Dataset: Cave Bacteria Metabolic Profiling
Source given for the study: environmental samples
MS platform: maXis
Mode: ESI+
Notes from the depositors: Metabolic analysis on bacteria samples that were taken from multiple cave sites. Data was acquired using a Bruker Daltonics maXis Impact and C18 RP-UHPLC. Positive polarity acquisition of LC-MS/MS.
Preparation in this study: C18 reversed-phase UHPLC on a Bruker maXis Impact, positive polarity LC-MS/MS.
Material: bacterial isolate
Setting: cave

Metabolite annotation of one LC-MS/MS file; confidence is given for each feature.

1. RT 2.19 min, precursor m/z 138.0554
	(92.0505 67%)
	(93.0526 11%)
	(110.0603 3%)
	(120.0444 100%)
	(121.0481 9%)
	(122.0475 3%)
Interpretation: Ion formula C7H8NO2+; adduct and structure open. Class: Benzene and substituted derivatives. (p = 1.00)

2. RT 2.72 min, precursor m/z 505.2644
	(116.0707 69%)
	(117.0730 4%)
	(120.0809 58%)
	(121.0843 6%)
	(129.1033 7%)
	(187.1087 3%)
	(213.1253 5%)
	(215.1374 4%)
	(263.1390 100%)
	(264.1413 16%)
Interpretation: Ion formula C25H37N4O7+; adduct and structure open. (p = 0.95)

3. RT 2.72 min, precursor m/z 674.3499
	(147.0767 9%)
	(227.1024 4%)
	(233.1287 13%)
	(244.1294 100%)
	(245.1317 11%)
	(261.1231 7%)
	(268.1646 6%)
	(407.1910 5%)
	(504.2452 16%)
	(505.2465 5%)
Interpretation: Ion C32H48N7O9+, likely [M+H]+ of C32H47N7O9; structure open. (p = 0.97).
Ranked candidates for C32H47N7O9 [M+H]+: CC(N)C(=O)NC(C(=O)N1CCCC1C(=O)NC(Cc1ccc(O)cc1)C(=O)N1CCCC1C(=O)NC(CCC(N)=O)C(=O)O)C(C)C, p=0.51; other, p=0.49

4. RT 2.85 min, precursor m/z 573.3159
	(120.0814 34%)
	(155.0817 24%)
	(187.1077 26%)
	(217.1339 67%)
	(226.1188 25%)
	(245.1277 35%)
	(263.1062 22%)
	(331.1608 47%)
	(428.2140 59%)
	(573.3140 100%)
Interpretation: Ion C27H41N8O6+, likely [M+H]+ of C27H40N8O6; structure open. Class: Polypeptides. (p = 0.93)

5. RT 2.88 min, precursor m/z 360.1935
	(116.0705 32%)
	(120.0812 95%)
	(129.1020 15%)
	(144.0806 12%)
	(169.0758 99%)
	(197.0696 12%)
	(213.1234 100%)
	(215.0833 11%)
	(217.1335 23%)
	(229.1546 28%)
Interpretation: Ion C19H26N3O4+, likely [M+H]+ of C19H25N3O4; structure open. Class: Polypeptides. (p = 0.95).
Ranked candidates for C19H25N3O4 [M+H]+: Phe-Pro-Pro, NC(Cc1ccccc1)C(=O)N1CCCC1C(=O)N1CCCC1C(=O)O, p=0.18; Pro-Phe-Pro, O=C(NC(Cc1ccccc1)C(=O)N1CCCC1C(=O)O)C1CCCN1, p=0.05; other, p=0.77

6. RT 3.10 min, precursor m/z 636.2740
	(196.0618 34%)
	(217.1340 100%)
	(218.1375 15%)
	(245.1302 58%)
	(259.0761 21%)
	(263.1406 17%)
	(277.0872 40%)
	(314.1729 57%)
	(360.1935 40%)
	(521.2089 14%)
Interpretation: Ion C29H42N5O9S+, likely [M+H]+ of C29H41N5O9S; structure open. Class: Polypeptides. (p = 0.97).
Ranked candidates for C29H41N5O9S [M+H]+: CS(=O)CCC(NC(=O)C(N)CCC(=O)O)C(=O)N1CCCC1C(=O)NC(Cc1ccccc1)C(=O)N1CCCC1C(=O)O (in silico), p=0.14; other, p=0.86

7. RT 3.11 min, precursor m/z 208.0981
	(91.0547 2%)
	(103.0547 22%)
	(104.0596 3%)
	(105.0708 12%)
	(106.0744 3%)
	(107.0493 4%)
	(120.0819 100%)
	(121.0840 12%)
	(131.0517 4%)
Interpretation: Neutral formula C11H13NO3 ([M+H]+); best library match N-acetylphenylalanine, SMILES CC(=O)NC(Cc1ccccc1)C(=O)O. (Organic acids and derivatives > Carboxylic acids and derivatives)

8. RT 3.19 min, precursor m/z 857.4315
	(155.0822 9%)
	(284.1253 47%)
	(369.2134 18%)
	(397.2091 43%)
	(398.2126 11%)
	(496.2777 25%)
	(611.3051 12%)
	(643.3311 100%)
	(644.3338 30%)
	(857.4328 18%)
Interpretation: No annotation.

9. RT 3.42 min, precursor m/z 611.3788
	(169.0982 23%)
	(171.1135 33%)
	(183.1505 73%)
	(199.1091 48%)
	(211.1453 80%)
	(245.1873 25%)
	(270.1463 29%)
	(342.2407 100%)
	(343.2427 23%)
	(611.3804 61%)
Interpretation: Ion C29H51N6O8+, likely [M+H]+ of C29H50N6O8; structure open. Class: Polypeptides. (p = 0.99)

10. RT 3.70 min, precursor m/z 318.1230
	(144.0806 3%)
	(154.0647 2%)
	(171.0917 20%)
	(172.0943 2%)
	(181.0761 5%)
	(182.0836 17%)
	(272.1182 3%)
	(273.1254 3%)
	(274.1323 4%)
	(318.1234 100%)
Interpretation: Ion formula C19H16N3O2+; adduct and structure open. (p = 0.95)

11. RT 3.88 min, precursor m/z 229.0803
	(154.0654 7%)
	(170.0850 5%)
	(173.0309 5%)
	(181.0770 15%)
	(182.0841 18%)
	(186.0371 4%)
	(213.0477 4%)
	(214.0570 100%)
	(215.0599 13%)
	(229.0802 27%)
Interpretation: Ion C13H13N2S+, likely [M+H]+ of C13H12N2S; structure open. (p = 0.99).
Ranked candidates for C13H12N2S [M+H]+: 1-methyl-4-methylthio-beta-carboline, CSc1cnc(C)c2[nH]c3ccccc3c12, p=0.41; CSc1ccc2c(c1)[nH]c1c(C)nccc12 (in silico), p=0.03; CSc1cc2c([nH]c3ccccc32)c(C)n1 (in silico), p=0.03; other, p=0.53

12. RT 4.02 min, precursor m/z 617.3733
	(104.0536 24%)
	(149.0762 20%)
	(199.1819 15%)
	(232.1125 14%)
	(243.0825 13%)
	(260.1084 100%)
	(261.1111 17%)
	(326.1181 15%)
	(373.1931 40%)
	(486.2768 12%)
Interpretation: Ion C28H53N6O7S+, likely [M+H]+ of C28H52N6O7S; structure open. Class: Carboxylic acids and derivatives. (p = 0.95)
